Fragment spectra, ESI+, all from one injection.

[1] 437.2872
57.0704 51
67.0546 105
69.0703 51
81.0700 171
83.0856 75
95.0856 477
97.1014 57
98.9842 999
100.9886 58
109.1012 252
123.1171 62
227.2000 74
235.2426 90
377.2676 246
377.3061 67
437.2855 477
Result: Likely formula C23H42O6 ([M+Na]+, ion C23H42NaO6+). Estimated probability 0.95. Observed at 496 s.
Peak formulas, by exact mass: 437.2855 C23H42NaO6+ (precursor); 235.2426 C17H31+; 227.2000 C14H27O2+; 123.1171 C9H15+; 109.1012 C8H13+; 97.1014 C7H13+; 95.0856 C7H11+; 83.0856 C6H11+; 81.0700 C6H9+; 69.0703 C5H9+; 67.0546 C5H7+; 57.0704 C4H9+

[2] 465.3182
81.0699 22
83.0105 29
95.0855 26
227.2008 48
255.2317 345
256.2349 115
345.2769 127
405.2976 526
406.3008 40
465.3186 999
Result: Likely formula C25H46O6 ([M+Na]+, ion C25H46NaO6+). Estimated probability 0.95. Observed at 489 s.
Peak formulas, by exact mass: 465.3186 C25H46NaO6+ (precursor); 405.2976 C23H42NaO4+; 345.2769 C21H38NaO2+; 255.2317 C16H31O2+; 227.2008 C14H27O2+; 95.0855 C7H11+; 83.0105 C2H4NaO2+; 81.0699 C6H9+

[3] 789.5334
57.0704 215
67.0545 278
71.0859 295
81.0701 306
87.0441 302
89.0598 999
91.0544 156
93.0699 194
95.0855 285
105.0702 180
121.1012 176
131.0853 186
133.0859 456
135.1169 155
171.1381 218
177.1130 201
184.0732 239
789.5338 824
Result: Likely formula C40H78O13 ([M+Na]+, ion C40H78NaO13+). Another ion of the same compound would help confirm this. Estimated probability 0.91. Observed at 482 s.
Peak formulas, by exact mass: 789.5338 C40H78NaO13+ (precursor); 184.0732 C9H12O4+•; 177.1130 C8H17O4+; 171.1381 C10H19O2+; 135.1169 C10H15+; 131.0853 C10H11+; 105.0702 C8H9+; 95.0855 C7H11+; 93.0699 C7H9+; 91.0544 C7H7+; 89.0598 C4H9O2+; 87.0441 C4H7O2+; 81.0701 C6H9+; 71.0859 C5H11+; 67.0545 C5H7+; 57.0704 C4H9+

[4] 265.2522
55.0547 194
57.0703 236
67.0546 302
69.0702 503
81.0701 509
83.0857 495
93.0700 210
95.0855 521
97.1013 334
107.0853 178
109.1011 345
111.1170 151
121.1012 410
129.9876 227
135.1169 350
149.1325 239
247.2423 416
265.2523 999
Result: Ion formula C18H33O+; adduct and structure open. Likely class: Fatty Acyls. Estimated probability 1.00. Observed at 496 s.
Peak formulas, by exact mass: 265.2523 C18H33O+ (precursor); 247.2423 C18H31+; 149.1325 C11H17+; 135.1169 C10H15+; 111.1170 C8H15+; 109.1011 C8H13+; 107.0853 C8H11+; 97.1013 C7H13+; 95.0855 C7H11+; 93.0700 C7H9+; 83.0857 C6H11+; 81.0701 C6H9+; 69.0702 C5H9+; 67.0546 C5H7+; 57.0703 C4H9+; 55.0547 C4H7+

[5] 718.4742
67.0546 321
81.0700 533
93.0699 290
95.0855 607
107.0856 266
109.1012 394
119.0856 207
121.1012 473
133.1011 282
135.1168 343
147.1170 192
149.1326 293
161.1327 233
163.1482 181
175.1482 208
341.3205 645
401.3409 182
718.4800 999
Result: Not annotated. Observed at 483 s.

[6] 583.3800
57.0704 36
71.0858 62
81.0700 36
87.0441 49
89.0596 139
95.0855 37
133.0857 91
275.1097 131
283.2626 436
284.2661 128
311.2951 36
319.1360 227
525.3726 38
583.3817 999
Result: Likely formula C30H56O9 ([M+Na]+, ion C30H56NaO9+). Estimated probability 0.94. Observed at 485 s.
Peak formulas, by exact mass: 583.3817 C30H56NaO9+ (precursor); 319.1360 C12H24NaO8+; 311.2951 C20H39O2+; 283.2626 C18H35O2+; 275.1097 C10H20NaO7+; 95.0855 C7H11+; 89.0596 C4H9O2+; 87.0441 C4H7O2+; 81.0700 C6H9+; 71.0858 C5H11+; 57.0704 C4H9+
Possible structures for C30H56O9 [M+Na]+ (probability): 0.21 CCCCCCCCC=CCCCCCCCC(=O)OCCOCCOCCOCCOCCOCC(=O)O (in silico); 0.79 other

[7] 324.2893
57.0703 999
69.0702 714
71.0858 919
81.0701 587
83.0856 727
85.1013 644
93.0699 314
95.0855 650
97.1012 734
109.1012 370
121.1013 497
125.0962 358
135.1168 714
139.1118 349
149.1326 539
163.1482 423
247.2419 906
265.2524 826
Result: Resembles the [M+H]+ spectrum of FA 18:1 amide (m/z 282.2791); the precursor differs by +C2H2O. Formula C20H37NO2, [M+H]+. Likely change: an acetyl group added. Treat the relationship as a lead only. Observed at 492 s.
Peak formulas, by exact mass: 265.2524 C18H33O+; 247.2419 C18H31+; 163.1482 C12H19+; 149.1326 C11H17+; 139.1118 C9H15O+; 135.1168 C10H15+; 125.0962 C8H13O+; 109.1012 C8H13+; 97.1012 C7H13+; 95.0855 C7H11+; 93.0699 C7H9+; 85.1013 C6H13+; 83.0856 C6H11+; 81.0701 C6H9+; 71.0858 C5H11+; 69.0702 C5H9+; 57.0703 C4H9+

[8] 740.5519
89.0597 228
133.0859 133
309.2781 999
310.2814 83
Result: Likely formula C38H74O12 ([M+NH4]+, ion C38H78NO12+). Estimated probability 1.00. Observed at 483 s.
Peak formulas, by exact mass: 309.2781 C20H37O2+; 89.0597 C4H9O2+
Possible structures for C38H74O12 [M+NH4]+ (probability): 0.22 CCCCCCCCC=CCCCCCCCC(=O)OCCOCCOCCOCCOCCOCCOCCOCCOCCOCCO (in silico); 0.78 other

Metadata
Organism: Homo sapiens
Mass spectrometer: Q Exactive
Study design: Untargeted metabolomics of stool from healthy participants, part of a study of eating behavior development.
Material: stool
Method: C18 RP-UHPLC, Q Exactive, positive mode
Extract: ethanol-water (9:1)
Clinical group: healthy
Data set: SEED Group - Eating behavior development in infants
Keywords: Metabolomics
Repository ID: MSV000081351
